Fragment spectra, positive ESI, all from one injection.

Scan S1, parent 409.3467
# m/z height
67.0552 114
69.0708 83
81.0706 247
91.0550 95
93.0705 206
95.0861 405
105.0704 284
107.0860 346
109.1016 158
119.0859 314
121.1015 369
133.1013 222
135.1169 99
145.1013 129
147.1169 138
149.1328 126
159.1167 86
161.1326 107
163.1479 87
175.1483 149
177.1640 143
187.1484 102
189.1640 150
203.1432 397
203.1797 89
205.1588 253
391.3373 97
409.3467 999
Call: Composition C29H45O+; not identified further. (p = 1.00). Collision energy 27.5.
Peaks:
409.3467: C29H45O+ precursor
391.3373: C29H43+ (loss of H2O)
205.1588: C14H21O+
203.1797: C15H23+
203.1432: C14H19O+
189.1640: C14H21+
187.1484: C14H19+
177.1640: C13H21+
175.1483: C13H19+
163.1479: C12H19+
161.1326: C12H17+
159.1167: C12H15+
149.1328: C11H17+
147.1169: C11H15+
145.1013: C11H13+
135.1169: C10H15+
133.1013: C10H13+
121.1015: C9H13+
119.0859: C9H11+
109.1016: C8H13+
107.0860: C8H11+
105.0704: C8H9+
95.0861: C7H11+
93.0705: C7H9+
91.0550: C7H7+
81.0706: C6H9+
69.0708: C5H9+
67.0552: C5H7+

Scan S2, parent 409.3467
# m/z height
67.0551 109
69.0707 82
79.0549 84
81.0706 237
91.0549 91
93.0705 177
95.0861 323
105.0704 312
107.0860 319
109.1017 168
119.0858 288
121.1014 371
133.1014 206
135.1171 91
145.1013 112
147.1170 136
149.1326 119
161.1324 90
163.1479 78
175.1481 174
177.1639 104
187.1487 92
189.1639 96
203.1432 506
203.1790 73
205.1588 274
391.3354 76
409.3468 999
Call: Composition C29H45O+; not identified further. (p = 1.00). Collision energy 27.5.
Peaks:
409.3468: C29H45O+ precursor
205.1588: C14H21O+
203.1790: C15H23+
203.1432: C14H19O+
189.1639: C14H21+
187.1487: C14H19+
177.1639: C13H21+
175.1481: C13H19+
163.1479: C12H19+
161.1324: C12H17+
149.1326: C11H17+
147.1170: C11H15+
145.1013: C11H13+
135.1171: C10H15+
133.1014: C10H13+
121.1014: C9H13+
119.0858: C9H11+
109.1017: C8H13+
107.0860: C8H11+
105.0704: C8H9+
95.0861: C7H11+
93.0705: C7H9+
91.0549: C7H7+
81.0706: C6H9+
79.0549: C6H7+
69.0707: C5H9+
67.0551: C5H7+

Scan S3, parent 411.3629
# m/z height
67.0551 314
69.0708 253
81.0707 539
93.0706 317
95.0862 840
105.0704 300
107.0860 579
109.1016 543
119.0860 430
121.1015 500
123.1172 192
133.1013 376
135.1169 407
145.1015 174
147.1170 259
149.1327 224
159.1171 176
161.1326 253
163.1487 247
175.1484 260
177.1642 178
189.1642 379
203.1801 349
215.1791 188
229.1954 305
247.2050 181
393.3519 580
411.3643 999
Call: Composition C29H47O+; not identified further. Likely class: Prenol lipids. (p = 1.00). Collision energy 27.5.
Peaks:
411.3643: C29H47O+ precursor
393.3519: C29H45+ (loss of H2O)
229.1954: C17H25+
215.1791: C16H23+
203.1801: C15H23+
189.1642: C14H21+
177.1642: C13H21+
175.1484: C13H19+
163.1487: C12H19+
161.1326: C12H17+
159.1171: C12H15+
149.1327: C11H17+
147.1170: C11H15+
145.1015: C11H13+
135.1169: C10H15+
133.1013: C10H13+
123.1172: C9H15+
121.1015: C9H13+
119.0860: C9H11+
109.1016: C8H13+
107.0860: C8H11+
105.0704: C8H9+
95.0862: C7H11+
93.0706: C7H9+
81.0707: C6H9+
69.0708: C5H9+
67.0551: C5H7+

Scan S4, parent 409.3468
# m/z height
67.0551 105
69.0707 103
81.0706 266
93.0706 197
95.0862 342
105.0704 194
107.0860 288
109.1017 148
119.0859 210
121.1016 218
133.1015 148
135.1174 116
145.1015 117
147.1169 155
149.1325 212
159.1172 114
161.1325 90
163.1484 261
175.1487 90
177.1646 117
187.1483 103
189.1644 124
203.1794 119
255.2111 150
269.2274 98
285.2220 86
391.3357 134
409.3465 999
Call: Composition C29H45O+; not identified further. (p = 1.00). Collision energy 27.5.
Peaks:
409.3465: C29H45O+ precursor
391.3357: C29H43+ (loss of H2O)
285.2220: C20H29O+
269.2274: C20H29+
255.2111: C19H27+
203.1794: C15H23+
189.1644: C14H21+
187.1483: C14H19+
177.1646: C13H21+
175.1487: C13H19+
163.1484: C12H19+
161.1325: C12H17+
159.1172: C12H15+
149.1325: C11H17+
147.1169: C11H15+
145.1015: C11H13+
135.1174: C10H15+
133.1015: C10H13+
121.1016: C9H13+
119.0859: C9H11+
109.1017: C8H13+
107.0860: C8H11+
105.0704: C8H9+
95.0862: C7H11+
93.0706: C7H9+
81.0706: C6H9+
69.0707: C5H9+
67.0551: C5H7+

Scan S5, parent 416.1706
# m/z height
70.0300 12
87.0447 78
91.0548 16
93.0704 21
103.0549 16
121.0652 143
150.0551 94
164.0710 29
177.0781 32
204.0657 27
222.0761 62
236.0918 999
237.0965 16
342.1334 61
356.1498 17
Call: Composition C22H26NO7+; not identified further. (p = 0.99). Collision energy 27.5.
Peaks:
342.1334: C19H20NO5+ (loss of C3H6O2)
236.0918: C12H14NO4+
222.0761: C11H12NO4+
150.0551: C8H8NO2+
121.0652: C8H9O+
87.0447: C4H7O2+

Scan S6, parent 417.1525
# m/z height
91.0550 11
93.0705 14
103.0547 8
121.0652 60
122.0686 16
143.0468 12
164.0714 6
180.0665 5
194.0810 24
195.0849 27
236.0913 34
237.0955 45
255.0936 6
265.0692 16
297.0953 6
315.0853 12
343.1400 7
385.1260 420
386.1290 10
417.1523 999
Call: Ion C20H26NaO8+, likely [M+Na]+ of C20H26O8; structure open. (p = 0.97). Collision energy 27.5.
Peaks:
417.1523: C20H26NaO8+ precursor
385.1260: C19H22NaO7+ (loss of CH4O)
121.0652: C8H9O+

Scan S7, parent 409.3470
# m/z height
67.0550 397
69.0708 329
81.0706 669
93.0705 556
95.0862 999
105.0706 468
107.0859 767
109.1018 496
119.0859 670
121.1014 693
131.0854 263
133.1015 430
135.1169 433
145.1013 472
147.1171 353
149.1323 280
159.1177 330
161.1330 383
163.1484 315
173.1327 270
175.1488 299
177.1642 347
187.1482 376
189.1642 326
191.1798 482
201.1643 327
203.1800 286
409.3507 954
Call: No annotation. Collision energy 27.5.

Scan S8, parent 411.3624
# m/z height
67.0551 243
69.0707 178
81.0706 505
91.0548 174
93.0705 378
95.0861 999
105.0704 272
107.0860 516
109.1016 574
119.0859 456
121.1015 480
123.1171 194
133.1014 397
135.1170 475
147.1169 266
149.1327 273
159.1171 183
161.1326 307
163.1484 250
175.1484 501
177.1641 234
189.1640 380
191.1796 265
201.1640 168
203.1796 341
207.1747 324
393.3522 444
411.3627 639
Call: Composition C29H47O+; not identified further. (p = 1.00). Collision energy 27.5.
Peaks:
411.3627: C29H47O+ precursor
393.3522: C29H45+ (loss of H2O)
207.1747: C14H23O+
203.1796: C15H23+
201.1640: C15H21+
191.1796: C14H23+
189.1640: C14H21+
177.1641: C13H21+
175.1484: C13H19+
163.1484: C12H19+
161.1326: C12H17+
159.1171: C12H15+
149.1327: C11H17+
147.1169: C11H15+
135.1170: C10H15+
133.1014: C10H13+
123.1171: C9H15+
121.1015: C9H13+
119.0859: C9H11+
109.1016: C8H13+
107.0860: C8H11+
105.0704: C8H9+
95.0861: C7H11+
93.0705: C7H9+
91.0548: C7H7+
81.0706: C6H9+
69.0707: C5H9+
67.0551: C5H7+

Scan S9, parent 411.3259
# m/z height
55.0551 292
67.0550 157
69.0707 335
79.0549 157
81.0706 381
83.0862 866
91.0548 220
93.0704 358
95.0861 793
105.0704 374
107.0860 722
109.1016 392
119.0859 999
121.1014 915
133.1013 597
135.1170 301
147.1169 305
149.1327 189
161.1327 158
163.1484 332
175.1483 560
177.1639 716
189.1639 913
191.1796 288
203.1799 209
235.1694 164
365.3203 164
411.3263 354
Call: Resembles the [M+H-H2O]+ spectrum of Ursolic acid (CC1CCC2(C(=O)O)CCC3(C)C(=CCC4C5(C)CCC(O)C(C)(C)C5CCC43C)C2C1C, m/z 439.3571); the precursor differs by -C2H4. That gives C28H43O2+. The scaffold is a hypothesis. Collision energy 27.5.
Peaks:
411.3263: C28H43O2+ precursor
365.3203: C27H41+ (loss of CH2O2)
235.1694: C15H23O2+
203.1799: C15H23+
191.1796: C14H23+
189.1639: C14H21+
177.1639: C13H21+
175.1483: C13H19+
163.1484: C12H19+
161.1327: C12H17+
149.1327: C11H17+
147.1169: C11H15+
135.1170: C10H15+
133.1013: C10H13+
121.1014: C9H13+
119.0859: C9H11+
109.1016: C8H13+
107.0860: C8H11+
105.0704: C8H9+
95.0861: C7H11+
93.0704: C7H9+
91.0548: C7H7+
83.0862: C6H11+
81.0706: C6H9+
79.0549: C6H7+
69.0707: C5H9+
67.0550: C5H7+
55.0551: C4H7+

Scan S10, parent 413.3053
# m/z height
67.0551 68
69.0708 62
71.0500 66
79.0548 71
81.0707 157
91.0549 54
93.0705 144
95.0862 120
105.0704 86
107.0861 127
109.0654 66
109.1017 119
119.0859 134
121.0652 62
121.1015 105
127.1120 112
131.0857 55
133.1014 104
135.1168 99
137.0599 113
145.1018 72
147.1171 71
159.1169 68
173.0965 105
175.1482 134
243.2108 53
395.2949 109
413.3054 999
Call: Composition C27H41O3+; not identified further. (p = 0.99). Collision energy 27.5.
Peaks:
413.3054: C27H41O3+ precursor
395.2949: C27H39O2+ (loss of H2O)
243.2108: C18H27+
175.1482: C13H19+
173.0965: C12H13O+
159.1169: C12H15+
147.1171: C11H15+
145.1018: C11H13+
137.0599: C8H9O2+
135.1168: C10H15+
133.1014: C10H13+
131.0857: C10H11+
127.1120: C8H15O+
121.1015: C9H13+
121.0652: C8H9O+
119.0859: C9H11+
109.1017: C8H13+
109.0654: C7H9O+
107.0861: C8H11+
105.0704: C8H9+
95.0862: C7H11+
93.0705: C7H9+
91.0549: C7H7+
81.0707: C6H9+
79.0548: C6H7+
71.0500: C4H7O+
69.0708: C5H9+
67.0551: C5H7+

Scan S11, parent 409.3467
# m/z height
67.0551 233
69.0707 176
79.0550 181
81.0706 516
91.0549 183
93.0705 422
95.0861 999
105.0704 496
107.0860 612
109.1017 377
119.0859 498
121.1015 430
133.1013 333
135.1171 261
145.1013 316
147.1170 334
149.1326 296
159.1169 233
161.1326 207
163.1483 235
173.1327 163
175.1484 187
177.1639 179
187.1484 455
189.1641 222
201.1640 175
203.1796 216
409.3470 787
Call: Composition C29H45O+; not identified further. (p = 1.00). Collision energy 27.5.
Peaks:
409.3470: C29H45O+ precursor
203.1796: C15H23+
201.1640: C15H21+
189.1641: C14H21+
187.1484: C14H19+
177.1639: C13H21+
175.1484: C13H19+
173.1327: C13H17+
163.1483: C12H19+
161.1326: C12H17+
159.1169: C12H15+
149.1326: C11H17+
147.1170: C11H15+
145.1013: C11H13+
135.1171: C10H15+
133.1013: C10H13+
121.1015: C9H13+
119.0859: C9H11+
109.1017: C8H13+
107.0860: C8H11+
105.0704: C8H9+
95.0861: C7H11+
93.0705: C7H9+
91.0549: C7H7+
81.0706: C6H9+
79.0550: C6H7+
69.0707: C5H9+
67.0551: C5H7+

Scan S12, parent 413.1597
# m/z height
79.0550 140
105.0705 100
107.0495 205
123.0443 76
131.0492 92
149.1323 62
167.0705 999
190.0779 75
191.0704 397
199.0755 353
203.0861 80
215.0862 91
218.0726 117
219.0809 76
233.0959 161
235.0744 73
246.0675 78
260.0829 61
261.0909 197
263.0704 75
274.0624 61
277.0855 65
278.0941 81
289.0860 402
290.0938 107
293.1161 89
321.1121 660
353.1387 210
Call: Composition C23H25O7+; not identified further. (p = 0.98). Collision energy 27.5.
Peaks:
353.1387: C21H21O5+ (loss of C2H4O2)
321.1121: C20H17O4+ (loss of C3H8O3)
290.0938: C19H14O3+•
263.0704: C17H11O3+
261.0909: C18H13O2+
233.0959: C17H13O+
219.0809: C16H11O+
218.0726: C16H10O+•
215.0862: C17H11+
203.0861: C16H11+
199.0755: C13H11O2+
191.0704: C11H11O3+
167.0705: C9H11O3+
149.1323: C11H17+
131.0492: C9H7O+
123.0443: C7H7O2+
107.0495: C7H7O+
105.0705: C8H9+
79.0550: C6H7+

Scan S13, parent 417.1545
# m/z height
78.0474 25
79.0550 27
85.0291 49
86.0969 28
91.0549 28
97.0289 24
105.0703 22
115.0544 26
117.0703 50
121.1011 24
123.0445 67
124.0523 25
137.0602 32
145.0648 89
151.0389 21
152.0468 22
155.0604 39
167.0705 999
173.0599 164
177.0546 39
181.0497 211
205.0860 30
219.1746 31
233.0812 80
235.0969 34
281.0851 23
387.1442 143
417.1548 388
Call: Composition C22H25O8+; not identified further. (p = 0.99). Collision energy 27.5.
Ranked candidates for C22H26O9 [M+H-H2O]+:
Ciwujiatone, COc1cc(C(=O)C2COC(c3cc(OC)c(O)c(OC)c3)C2CO)cc(OC)c1O (34%)
not listed (66%)
Peaks:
417.1548: C22H25O8+ precursor
387.1442: C21H23O7+ (loss of CH2O)
233.0812: C13H13O4+
181.0497: C9H9O4+
173.0599: C11H9O2+
167.0705: C9H11O3+
145.0648: C10H9O+
123.0445: C7H7O2+
117.0703: C9H9+
85.0291: C4H5O2+

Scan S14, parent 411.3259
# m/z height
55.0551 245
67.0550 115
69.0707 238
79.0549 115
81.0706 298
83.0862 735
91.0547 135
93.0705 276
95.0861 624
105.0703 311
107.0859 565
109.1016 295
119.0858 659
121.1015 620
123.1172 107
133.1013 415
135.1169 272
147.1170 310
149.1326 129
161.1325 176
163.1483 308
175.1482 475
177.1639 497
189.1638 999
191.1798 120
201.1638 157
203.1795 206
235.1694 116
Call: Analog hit: Ursolic acid | CC1CCC2(C(=O)O)CCC3(C)C(=CCC4C5(C)CCC(O)C(C)(C)C5CCC43C)C2C1C | [M+H-H2O]+ | delta -28.0313 | -C2H4. Ion formula C28H43O2+. The scaffold is a hypothesis. Collision energy 27.5.
Peaks:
235.1694: C15H23O2+
203.1795: C15H23+
201.1638: C15H21+
191.1798: C14H23+
189.1638: C14H21+
177.1639: C13H21+
175.1482: C13H19+
163.1483: C12H19+
161.1325: C12H17+
149.1326: C11H17+
147.1170: C11H15+
135.1169: C10H15+
133.1013: C10H13+
123.1172: C9H15+
121.1015: C9H13+
119.0858: C9H11+
109.1016: C8H13+
107.0859: C8H11+
105.0703: C8H9+
95.0861: C7H11+
93.0705: C7H9+
91.0547: C7H7+
83.0862: C6H11+
81.0706: C6H9+
79.0549: C6H7+
69.0707: C5H9+
67.0550: C5H7+
55.0551: C4H7+

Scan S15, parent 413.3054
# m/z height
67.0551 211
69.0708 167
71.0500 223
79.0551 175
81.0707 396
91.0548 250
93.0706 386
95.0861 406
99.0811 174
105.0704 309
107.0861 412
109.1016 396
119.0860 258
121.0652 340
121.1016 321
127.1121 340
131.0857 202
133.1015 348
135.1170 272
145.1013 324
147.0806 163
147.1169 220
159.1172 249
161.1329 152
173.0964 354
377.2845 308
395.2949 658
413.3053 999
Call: Composition C27H41O3+; not identified further. Likely class: Steroids and steroid derivatives. (p = 0.99). Collision energy 27.5.
Peaks:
413.3053: C27H41O3+ precursor
395.2949: C27H39O2+ (loss of H2O)
377.2845: C27H37O+ (loss of 2 H2O)
173.0964: C12H13O+
161.1329: C12H17+
159.1172: C12H15+
147.1169: C11H15+
147.0806: C10H11O+
145.1013: C11H13+
135.1170: C10H15+
133.1015: C10H13+
131.0857: C10H11+
127.1121: C8H15O+
121.1016: C9H13+
121.0652: C8H9O+
119.0860: C9H11+
109.1016: C8H13+
107.0861: C8H11+
105.0704: C8H9+
99.0811: C6H11O+
95.0861: C7H11+
93.0706: C7H9+
91.0548: C7H7+
81.0707: C6H9+
79.0551: C6H7+
71.0500: C4H7O+
69.0708: C5H9+
67.0551: C5H7+

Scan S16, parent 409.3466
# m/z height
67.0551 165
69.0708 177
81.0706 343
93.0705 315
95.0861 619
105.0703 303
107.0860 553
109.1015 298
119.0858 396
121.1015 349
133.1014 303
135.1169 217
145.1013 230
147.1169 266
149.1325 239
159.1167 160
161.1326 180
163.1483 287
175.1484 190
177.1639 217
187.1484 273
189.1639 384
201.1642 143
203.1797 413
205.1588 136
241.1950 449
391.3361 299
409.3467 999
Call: Composition C29H45O+; not identified further. (p = 0.99). Collision energy 27.5.
Peaks:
409.3467: C29H45O+ precursor
391.3361: C29H43+ (loss of H2O)
241.1950: C18H25+
205.1588: C14H21O+
203.1797: C15H23+
201.1642: C15H21+
189.1639: C14H21+
187.1484: C14H19+
177.1639: C13H21+
175.1484: C13H19+
163.1483: C12H19+
161.1326: C12H17+
159.1167: C12H15+
149.1325: C11H17+
147.1169: C11H15+
145.1013: C11H13+
135.1169: C10H15+
133.1014: C10H13+
121.1015: C9H13+
119.0858: C9H11+
109.1015: C8H13+
107.0860: C8H11+
105.0703: C8H9+
95.0861: C7H11+
93.0705: C7H9+
81.0706: C6H9+
69.0708: C5H9+
67.0551: C5H7+

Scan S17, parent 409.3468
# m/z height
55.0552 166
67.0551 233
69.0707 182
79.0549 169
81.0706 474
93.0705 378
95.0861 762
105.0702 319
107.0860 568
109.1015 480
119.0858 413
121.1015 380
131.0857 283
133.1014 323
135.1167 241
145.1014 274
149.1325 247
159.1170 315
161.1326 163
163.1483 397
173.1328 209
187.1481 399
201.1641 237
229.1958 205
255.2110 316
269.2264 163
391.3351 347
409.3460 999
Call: Composition C29H45O+; not identified further. (p = 1.00). Collision energy 27.5.
Peaks:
409.3460: C29H45O+ precursor
269.2264: C20H29+
255.2110: C19H27+
229.1958: C17H25+
201.1641: C15H21+
187.1481: C14H19+
173.1328: C13H17+
163.1483: C12H19+
161.1326: C12H17+
159.1170: C12H15+
149.1325: C11H17+
145.1014: C11H13+
135.1167: C10H15+
133.1014: C10H13+
131.0857: C10H11+
121.1015: C9H13+
119.0858: C9H11+
109.1015: C8H13+
107.0860: C8H11+
105.0702: C8H9+
95.0861: C7H11+
93.0705: C7H9+
81.0706: C6H9+
79.0549: C6H7+
69.0707: C5H9+
67.0551: C5H7+
55.0552: C4H7+

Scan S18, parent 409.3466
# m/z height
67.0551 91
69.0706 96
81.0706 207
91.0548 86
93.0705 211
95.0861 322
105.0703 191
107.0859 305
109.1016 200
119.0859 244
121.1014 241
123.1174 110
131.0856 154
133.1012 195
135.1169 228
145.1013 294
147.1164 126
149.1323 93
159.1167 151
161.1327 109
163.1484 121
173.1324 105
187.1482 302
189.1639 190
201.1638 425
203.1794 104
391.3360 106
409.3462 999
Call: Composition C29H45O+; not identified further. (p = 1.00). Collision energy 27.5.
Peaks:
409.3462: C29H45O+ precursor
391.3360: C29H43+ (loss of H2O)
203.1794: C15H23+
201.1638: C15H21+
189.1639: C14H21+
187.1482: C14H19+
173.1324: C13H17+
163.1484: C12H19+
161.1327: C12H17+
159.1167: C12H15+
149.1323: C11H17+
147.1164: C11H15+
145.1013: C11H13+
135.1169: C10H15+
133.1012: C10H13+
131.0856: C10H11+
123.1174: C9H15+
121.1014: C9H13+
119.0859: C9H11+
109.1016: C8H13+
107.0859: C8H11+
105.0703: C8H9+
95.0861: C7H11+
93.0705: C7H9+
91.0548: C7H7+
81.0706: C6H9+
69.0706: C5H9+
67.0551: C5H7+

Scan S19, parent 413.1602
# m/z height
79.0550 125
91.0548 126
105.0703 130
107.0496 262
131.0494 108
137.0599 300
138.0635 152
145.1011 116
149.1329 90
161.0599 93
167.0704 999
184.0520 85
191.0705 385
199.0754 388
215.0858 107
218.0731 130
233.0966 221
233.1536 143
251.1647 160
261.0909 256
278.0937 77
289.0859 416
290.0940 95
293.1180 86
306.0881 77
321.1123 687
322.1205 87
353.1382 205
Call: Composition C23H25O7+; not identified further. (p = 0.98). Collision energy 27.5.
Peaks:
353.1382: C21H21O5+ (loss of C2H4O2)
321.1123: C20H17O4+ (loss of C3H8O3)
293.1180: C19H17O3+
261.0909: C18H13O2+
233.1536: C15H21O2+
233.0966: C17H13O+
218.0731: C16H10O+•
215.0858: C17H11+
199.0754: C13H11O2+
191.0705: C11H11O3+
167.0704: C9H11O3+
161.0599: C10H9O2+
149.1329: C11H17+
145.1011: C11H13+
137.0599: C8H9O2+
131.0494: C9H7O+
107.0496: C7H7O+
105.0703: C8H9+
91.0548: C7H7+
79.0550: C6H7+

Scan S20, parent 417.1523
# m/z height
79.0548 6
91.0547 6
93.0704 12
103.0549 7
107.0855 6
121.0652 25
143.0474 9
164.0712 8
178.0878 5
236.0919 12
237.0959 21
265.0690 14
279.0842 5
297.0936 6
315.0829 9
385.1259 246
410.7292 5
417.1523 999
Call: Ion C20H26NaO8+, likely [M+Na]+ of C20H26O8; structure open. (p = 0.98). Collision energy 27.5.
Peaks:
417.1523: C20H26NaO8+ precursor
385.1259: C19H22NaO7+ (loss of CH4O)
265.0690: C11H14NaO6+
121.0652: C8H9O+
93.0704: C7H9+

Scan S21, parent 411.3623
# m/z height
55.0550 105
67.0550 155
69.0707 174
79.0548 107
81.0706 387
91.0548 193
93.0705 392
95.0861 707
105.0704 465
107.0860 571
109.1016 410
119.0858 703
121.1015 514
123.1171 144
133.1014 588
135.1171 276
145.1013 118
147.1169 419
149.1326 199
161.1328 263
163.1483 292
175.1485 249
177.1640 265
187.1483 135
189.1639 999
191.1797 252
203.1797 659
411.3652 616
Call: Composition C29H47O+; not identified further. (p = 1.00). Collision energy 27.5.
Peaks:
411.3652: C29H47O+ precursor
203.1797: C15H23+
191.1797: C14H23+
189.1639: C14H21+
187.1483: C14H19+
177.1640: C13H21+
175.1485: C13H19+
163.1483: C12H19+
161.1328: C12H17+
149.1326: C11H17+
147.1169: C11H15+
145.1013: C11H13+
135.1171: C10H15+
133.1014: C10H13+
123.1171: C9H15+
121.1015: C9H13+
119.0858: C9H11+
109.1016: C8H13+
107.0860: C8H11+
105.0704: C8H9+
95.0861: C7H11+
93.0705: C7H9+
91.0548: C7H7+
81.0706: C6H9+
79.0548: C6H7+
69.0707: C5H9+
67.0550: C5H7+
55.0550: C4H7+

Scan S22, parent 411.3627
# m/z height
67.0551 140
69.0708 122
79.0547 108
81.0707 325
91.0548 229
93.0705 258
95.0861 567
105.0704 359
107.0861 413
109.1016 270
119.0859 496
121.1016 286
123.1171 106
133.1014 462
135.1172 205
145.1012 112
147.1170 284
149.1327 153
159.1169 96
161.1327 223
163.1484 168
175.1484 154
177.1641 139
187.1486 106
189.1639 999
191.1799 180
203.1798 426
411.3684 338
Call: Composition C29H47O+; not identified further. Likely class: Prenol lipids. (p = 1.00). Collision energy 27.5.
Peaks:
203.1798: C15H23+
191.1799: C14H23+
189.1639: C14H21+
187.1486: C14H19+
177.1641: C13H21+
175.1484: C13H19+
163.1484: C12H19+
161.1327: C12H17+
159.1169: C12H15+
149.1327: C11H17+
147.1170: C11H15+
145.1012: C11H13+
135.1172: C10H15+
133.1014: C10H13+
123.1171: C9H15+
121.1016: C9H13+
119.0859: C9H11+
109.1016: C8H13+
107.0861: C8H11+
105.0704: C8H9+
95.0861: C7H11+
93.0705: C7H9+
91.0548: C7H7+
81.0707: C6H9+
79.0547: C6H7+
69.0708: C5H9+
67.0551: C5H7+

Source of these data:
Organism listed for the study: Osmanthus fragrans
Instrument: Q Exactive
Dataset: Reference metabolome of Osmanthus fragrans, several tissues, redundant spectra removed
